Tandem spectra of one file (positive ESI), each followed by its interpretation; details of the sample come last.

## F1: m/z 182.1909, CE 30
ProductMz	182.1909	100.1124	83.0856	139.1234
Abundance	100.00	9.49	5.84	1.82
Composition C12H24N+; not identified further. Confidence 1.00. RT 4.8 min.
Peak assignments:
182.1909 = C12H24N+ (precursor)
100.1124 = C6H14N+ (C6H10 lost)
83.0856 = C6H11+ (C6H13N lost)

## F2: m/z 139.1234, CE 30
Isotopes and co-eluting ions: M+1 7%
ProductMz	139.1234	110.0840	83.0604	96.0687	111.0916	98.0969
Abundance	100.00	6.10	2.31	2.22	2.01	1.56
Composition C8H15N2+; not identified further. Confidence 1.00. RT 4.8 min.
Peak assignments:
139.1234 = C8H15N2+ (precursor)
111.0916 = C6H11N2+ (C2H4 lost)
98.0969 = C6H12N+ (C2H3N lost)
83.0604 = C4H7N2+ (C4H8 lost)

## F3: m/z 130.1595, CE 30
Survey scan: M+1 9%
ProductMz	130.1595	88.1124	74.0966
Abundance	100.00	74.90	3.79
Composition C8H20N+; not identified further. Class: Organonitrogen compounds. Confidence 1.00. RT 4.8 min.
Peak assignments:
130.1595 = C8H20N+ (precursor)
88.1124 = C5H14N+ (C3H6 lost)
74.0966 = C4H12N+ (C4H8 lost)

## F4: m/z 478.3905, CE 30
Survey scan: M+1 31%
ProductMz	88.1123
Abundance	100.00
Composition C29H52NO4+; not identified further. Class: Steroids and steroid derivatives. Confidence 0.91. RT 4.9 min.
Peak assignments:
88.1123 = C5H14N+

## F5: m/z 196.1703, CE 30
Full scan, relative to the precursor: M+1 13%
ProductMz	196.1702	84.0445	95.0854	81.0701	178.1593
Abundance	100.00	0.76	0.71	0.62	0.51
Composition C12H22NO+; not identified further. Confidence 0.99. RT 4.9 min.
Peak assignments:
196.1702 = C12H22NO+ (precursor)
178.1593 = C12H20N+ (H2O lost)
95.0854 = C7H11+
84.0445 = C4H6NO+
81.0701 = C6H9+

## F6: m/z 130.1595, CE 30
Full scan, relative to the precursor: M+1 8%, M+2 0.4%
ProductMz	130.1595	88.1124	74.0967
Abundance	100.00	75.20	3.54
Composition C8H20N+; not identified further. Class: Organonitrogen compounds. Confidence 1.00. RT 4.9 min.
Peak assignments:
130.1595 = C8H20N+ (precursor)
88.1124 = C5H14N+ (C3H6 lost)
74.0967 = C4H12N+ (C4H8 lost)

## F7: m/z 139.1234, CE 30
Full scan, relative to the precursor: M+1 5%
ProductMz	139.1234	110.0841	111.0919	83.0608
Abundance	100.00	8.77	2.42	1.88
Composition C8H15N2+; not identified further. Confidence 0.99. RT 4.9 min.
Peak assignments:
139.1234 = C8H15N2+ (precursor)
111.0919 = C6H11N2+ (C2H4 lost)
83.0608 = C4H7N2+ (C4H8 lost)

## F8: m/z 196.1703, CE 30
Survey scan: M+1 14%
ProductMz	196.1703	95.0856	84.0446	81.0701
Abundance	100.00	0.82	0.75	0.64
Composition C12H22NO+; not identified further. Confidence 1.00. RT 4.9 min.
Peak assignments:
196.1703 = C12H22NO+ (precursor)
95.0856 = C7H11+
84.0446 = C4H6NO+
81.0701 = C6H9+

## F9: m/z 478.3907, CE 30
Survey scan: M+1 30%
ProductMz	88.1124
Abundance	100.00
Composition C29H52NO4+; not identified further. Class: Steroids and steroid derivatives. Confidence 0.92. RT 4.9 min.
Peak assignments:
88.1124 = C5H14N+

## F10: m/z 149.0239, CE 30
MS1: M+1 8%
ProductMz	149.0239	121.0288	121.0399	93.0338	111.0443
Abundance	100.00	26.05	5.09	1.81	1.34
Composition C8H5O3+; not identified further. May be an in-source fragment. Confidence 1.00. RT 4.9 min.
Peak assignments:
149.0239 = C8H5O3+ (precursor)
121.0288 = C7H5O2+ (CO lost)
93.0338 = C6H5O+ (C2O2 lost)

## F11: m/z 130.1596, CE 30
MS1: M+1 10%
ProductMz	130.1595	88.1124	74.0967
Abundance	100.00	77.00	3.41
Composition C8H20N+; not identified further. Class: Organonitrogen compounds. Confidence 1.00. RT 4.9 min.
Peak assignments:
130.1595 = C8H20N+ (precursor)
88.1124 = C5H14N+ (C3H6 lost)
74.0967 = C4H12N+ (C4H8 lost)

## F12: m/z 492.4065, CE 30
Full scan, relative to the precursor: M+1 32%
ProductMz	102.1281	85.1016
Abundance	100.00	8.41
Ion formula probably C30H54NO4+. Confidence 0.81. RT 4.9 min.
Peak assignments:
85.1016 = C6H13+

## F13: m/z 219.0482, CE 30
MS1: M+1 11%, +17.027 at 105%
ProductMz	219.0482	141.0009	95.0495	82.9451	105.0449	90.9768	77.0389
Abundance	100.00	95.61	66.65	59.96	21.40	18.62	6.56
[M+H]+ of C12H10O2S: Diphenylsulfone, O=S(=O)(c1ccccc1)c1ccccc1. Confidence 0.91. RT 4.9 min.
Peak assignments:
219.0482 = C12H11O2S+ (precursor)
141.0009 = C6H5O2S+ (piece *S(=O)(=O)c1ccccc1)
95.0495 = C6H7O+
77.0389 = C6H5+ phenyl
Structure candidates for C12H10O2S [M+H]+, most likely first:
Diphenylsulfone, O=S(=O)(c1ccccc1)c1ccccc1 (0.91)
none of these (0.09)

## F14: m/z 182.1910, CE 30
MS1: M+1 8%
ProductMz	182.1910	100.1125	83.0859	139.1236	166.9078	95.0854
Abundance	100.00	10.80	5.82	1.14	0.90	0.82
Composition C12H24N+; not identified further. Confidence 1.00. RT 4.9 min.
Peak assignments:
182.1910 = C12H24N+ (precursor)
100.1125 = C6H14N+ (C6H10 lost)
95.0854 = C7H11+ (C5H13N lost)
83.0859 = C6H11+ (C6H13N lost)

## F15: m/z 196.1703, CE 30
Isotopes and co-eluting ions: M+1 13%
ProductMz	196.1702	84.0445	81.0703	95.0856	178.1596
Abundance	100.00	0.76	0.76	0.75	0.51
Composition C12H22NO+; not identified further. Confidence 0.99. RT 4.9 min.
Peak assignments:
196.1702 = C12H22NO+ (precursor)
178.1596 = C12H20N+ (H2O lost)
95.0856 = C7H11+
84.0445 = C4H6NO+
81.0703 = C6H9+

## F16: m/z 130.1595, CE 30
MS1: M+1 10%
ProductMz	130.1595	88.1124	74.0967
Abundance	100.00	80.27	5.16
Composition C8H20N+; not identified further. Class: Organonitrogen compounds. Confidence 1.00. RT 5.0 min.
Peak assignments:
130.1595 = C8H20N+ (precursor)
88.1124 = C5H14N+ (C3H6 lost)
74.0967 = C4H12N+ (C4H8 lost)

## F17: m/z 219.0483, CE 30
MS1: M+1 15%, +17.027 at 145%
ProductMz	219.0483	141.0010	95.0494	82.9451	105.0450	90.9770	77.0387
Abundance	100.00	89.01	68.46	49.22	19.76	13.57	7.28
[M+H]+ of C12H10O2S: Diphenylsulfone, O=S(=O)(c1ccccc1)c1ccccc1. Class: Benzene and substituted derivatives. Confidence 0.91. RT 5.0 min.
Peak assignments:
219.0483 = C12H11O2S+ (precursor)
141.0010 = C6H5O2S+ (piece *S(=O)(=O)c1ccccc1)
95.0494 = C6H7O+
77.0387 = C6H5+ phenyl
Structure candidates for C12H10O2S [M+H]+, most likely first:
Diphenylsulfone, O=S(=O)(c1ccccc1)c1ccccc1 (0.91)
none of these (0.09)

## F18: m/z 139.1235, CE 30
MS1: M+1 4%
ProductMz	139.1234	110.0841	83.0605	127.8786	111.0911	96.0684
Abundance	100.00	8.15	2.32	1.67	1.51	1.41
Composition C8H15N2+; not identified further. Confidence 0.99. RT 5.0 min.
Peak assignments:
139.1234 = C8H15N2+ (precursor)
111.0911 = C6H11N2+ (C2H4 lost)
83.0605 = C4H7N2+ (C4H8 lost)

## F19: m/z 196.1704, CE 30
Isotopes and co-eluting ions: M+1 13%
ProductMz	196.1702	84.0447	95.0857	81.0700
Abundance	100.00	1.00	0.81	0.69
Composition C12H22NO+; not identified further. Confidence 1.00. RT 5.0 min.
Peak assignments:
196.1702 = C12H22NO+ (precursor)
95.0857 = C7H11+
84.0447 = C4H6NO+
81.0700 = C6H9+

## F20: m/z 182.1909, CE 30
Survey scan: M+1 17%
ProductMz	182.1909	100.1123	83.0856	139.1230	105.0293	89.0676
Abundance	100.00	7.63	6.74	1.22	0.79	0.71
Composition C12H24N+; not identified further. Confidence 1.00. RT 5.0 min.
Peak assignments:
182.1909 = C12H24N+ (precursor)
100.1123 = C6H14N+ (C6H10 lost)
83.0856 = C6H11+ (C6H13N lost)

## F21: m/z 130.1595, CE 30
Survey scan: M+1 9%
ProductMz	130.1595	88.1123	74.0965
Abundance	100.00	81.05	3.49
Composition C8H20N+; not identified further. Class: Organonitrogen compounds. Confidence 1.00. RT 5.0 min.
Peak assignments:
130.1595 = C8H20N+ (precursor)
88.1123 = C5H14N+ (C3H6 lost)
74.0965 = C4H12N+ (C4H8 lost)

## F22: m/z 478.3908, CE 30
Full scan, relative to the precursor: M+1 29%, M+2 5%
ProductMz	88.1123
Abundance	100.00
Composition C29H52NO4+; not identified further. Confidence 0.93. RT 5.0 min.
Peak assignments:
88.1123 = C5H14N+

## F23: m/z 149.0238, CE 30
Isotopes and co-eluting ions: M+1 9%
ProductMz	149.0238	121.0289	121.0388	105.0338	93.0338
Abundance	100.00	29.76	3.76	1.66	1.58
Composition C8H5O3+; not identified further. May be an in-source fragment. Confidence 1.00. RT 5.0 min.
Peak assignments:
149.0238 = C8H5O3+ (precursor)
121.0289 = C7H5O2+ (CO lost)
105.0338 = C7H5O+ (CO2 lost)
93.0338 = C6H5O+ (C2O2 lost)

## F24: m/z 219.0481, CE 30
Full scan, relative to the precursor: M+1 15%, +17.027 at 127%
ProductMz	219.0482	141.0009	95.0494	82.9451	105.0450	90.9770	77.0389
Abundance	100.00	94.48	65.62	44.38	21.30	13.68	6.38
[M+H]+ of C12H10O2S: Diphenylsulfone, O=S(=O)(c1ccccc1)c1ccccc1. Class: Benzene and substituted derivatives. Confidence 0.91. RT 5.0 min.
Peak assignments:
219.0482 = C12H11O2S+ (precursor)
141.0009 = C6H5O2S+ (piece *S(=O)(=O)c1ccccc1)
95.0494 = C6H7O+
77.0389 = C6H5+ phenyl
Structure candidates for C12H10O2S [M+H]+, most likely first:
Diphenylsulfone, O=S(=O)(c1ccccc1)c1ccccc1 (0.91)
none of these (0.09)

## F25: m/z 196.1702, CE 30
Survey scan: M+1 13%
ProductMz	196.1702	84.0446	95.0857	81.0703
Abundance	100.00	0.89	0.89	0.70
Composition C12H22NO+; not identified further. Confidence 1.00. RT 5.0 min.
Peak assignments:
196.1702 = C12H22NO+ (precursor)
95.0857 = C7H11+
84.0446 = C4H6NO+
81.0703 = C6H9+

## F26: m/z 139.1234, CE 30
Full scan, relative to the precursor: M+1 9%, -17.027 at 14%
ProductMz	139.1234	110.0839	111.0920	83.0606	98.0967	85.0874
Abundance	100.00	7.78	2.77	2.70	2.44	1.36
Composition C8H15N2+; not identified further. Confidence 0.99. RT 5.0 min.
Peak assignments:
139.1234 = C8H15N2+ (precursor)
111.0920 = C6H11N2+ (C2H4 lost)
98.0967 = C6H12N+ (C2H3N lost)
83.0606 = C4H7N2+ (C4H8 lost)

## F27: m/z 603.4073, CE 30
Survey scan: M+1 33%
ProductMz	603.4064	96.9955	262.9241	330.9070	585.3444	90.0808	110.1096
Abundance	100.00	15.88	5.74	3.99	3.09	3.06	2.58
Not annotated. RT 5.0 min.

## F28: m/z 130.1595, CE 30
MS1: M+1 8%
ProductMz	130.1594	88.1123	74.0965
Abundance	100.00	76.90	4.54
Composition C8H20N+; not identified further. Class: Organonitrogen compounds. Confidence 1.00. RT 5.0 min.
Peak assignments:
130.1594 = C8H20N+ (precursor)
88.1123 = C5H14N+ (C3H6 lost)
74.0965 = C4H12N+ (C4H8 lost)

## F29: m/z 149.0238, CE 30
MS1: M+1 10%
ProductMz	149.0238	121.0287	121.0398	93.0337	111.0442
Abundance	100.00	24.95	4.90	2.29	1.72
Composition C8H5O3+; not identified further. May be an in-source fragment. Confidence 1.00. RT 5.0 min.
Peak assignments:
149.0238 = C8H5O3+ (precursor)
121.0287 = C7H5O2+ (CO lost)
93.0337 = C6H5O+ (C2O2 lost)

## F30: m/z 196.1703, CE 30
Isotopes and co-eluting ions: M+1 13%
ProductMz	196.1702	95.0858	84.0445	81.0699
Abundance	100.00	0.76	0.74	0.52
Composition C12H22NO+; not identified further. Confidence 1.00. RT 5.1 min.
Peak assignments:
196.1702 = C12H22NO+ (precursor)
95.0858 = C7H11+
84.0445 = C4H6NO+
81.0699 = C6H9+

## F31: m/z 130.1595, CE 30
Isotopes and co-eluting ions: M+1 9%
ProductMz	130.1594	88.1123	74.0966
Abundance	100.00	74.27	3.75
Composition C8H20N+; not identified further. Class: Organonitrogen compounds. Confidence 1.00. RT 5.1 min.
Peak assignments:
130.1594 = C8H20N+ (precursor)
88.1123 = C5H14N+ (C3H6 lost)
74.0966 = C4H12N+ (C4H8 lost)

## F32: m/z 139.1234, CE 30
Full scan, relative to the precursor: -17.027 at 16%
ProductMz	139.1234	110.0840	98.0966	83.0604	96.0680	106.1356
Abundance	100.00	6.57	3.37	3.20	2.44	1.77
Composition C8H15N2+; not identified further. Confidence 1.00. RT 5.1 min.
Peak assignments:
139.1234 = C8H15N2+ (precursor)
98.0966 = C6H12N+ (C2H3N lost)
83.0604 = C4H7N2+ (C4H8 lost)

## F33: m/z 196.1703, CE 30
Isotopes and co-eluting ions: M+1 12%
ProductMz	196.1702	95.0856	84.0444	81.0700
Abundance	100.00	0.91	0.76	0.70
Composition C12H22NO+; not identified further. Confidence 1.00. RT 5.1 min.
Peak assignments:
196.1702 = C12H22NO+ (precursor)
95.0856 = C7H11+
84.0444 = C4H6NO+
81.0700 = C6H9+

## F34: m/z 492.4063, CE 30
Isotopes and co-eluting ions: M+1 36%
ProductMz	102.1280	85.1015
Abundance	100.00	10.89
Ion formula probably C30H54NO4+. Confidence 0.81. RT 5.1 min.
Peak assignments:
85.1015 = C6H13+

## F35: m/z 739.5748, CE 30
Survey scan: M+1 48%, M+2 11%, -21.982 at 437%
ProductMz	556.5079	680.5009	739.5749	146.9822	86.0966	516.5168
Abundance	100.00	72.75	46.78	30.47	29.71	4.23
C40H81N2NaO6P+; most likely C40H81N2O6P as [M+Na]+. No structure assigned. Class: Sphingolipids. Confidence 0.98. RT 5.1 min.
Peak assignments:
739.5749 = C40H81N2NaO6P+ (precursor)
680.5009 = C37H72NNaO6P+ (C3H9N lost)
556.5079 = C35H67NNaO2+
516.5168 = C35H66NO+
146.9822 = C2H5NaO4P+
86.0966 = C5H12N+

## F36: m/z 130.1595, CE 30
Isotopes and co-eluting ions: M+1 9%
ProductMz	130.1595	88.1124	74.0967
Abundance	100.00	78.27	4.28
Composition C8H20N+; not identified further. Class: Organonitrogen compounds. Confidence 1.00. RT 5.1 min.
Peak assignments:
130.1595 = C8H20N+ (precursor)
88.1124 = C5H14N+ (C3H6 lost)
74.0967 = C4H12N+ (C4H8 lost)

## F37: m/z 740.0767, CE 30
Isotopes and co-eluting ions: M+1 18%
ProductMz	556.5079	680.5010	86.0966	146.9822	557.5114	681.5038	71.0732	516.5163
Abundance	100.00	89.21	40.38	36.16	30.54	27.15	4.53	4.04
No annotation. RT 5.1 min.

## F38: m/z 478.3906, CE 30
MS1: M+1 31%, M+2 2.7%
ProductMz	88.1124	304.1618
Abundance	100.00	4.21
Composition C29H52NO4+; not identified further. Class: Steroids and steroid derivatives. Confidence 0.90. RT 5.1 min.
Peak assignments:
88.1124 = C5H14N+

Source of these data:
Organism or sample type: Homo sapiens
MS platform: Thermo Q Exactive Plus Orbitrap
This injection: method: CSH, positive mode; material: jejunum lumen supernatant; time: time point 1; factor: Time point 1
Data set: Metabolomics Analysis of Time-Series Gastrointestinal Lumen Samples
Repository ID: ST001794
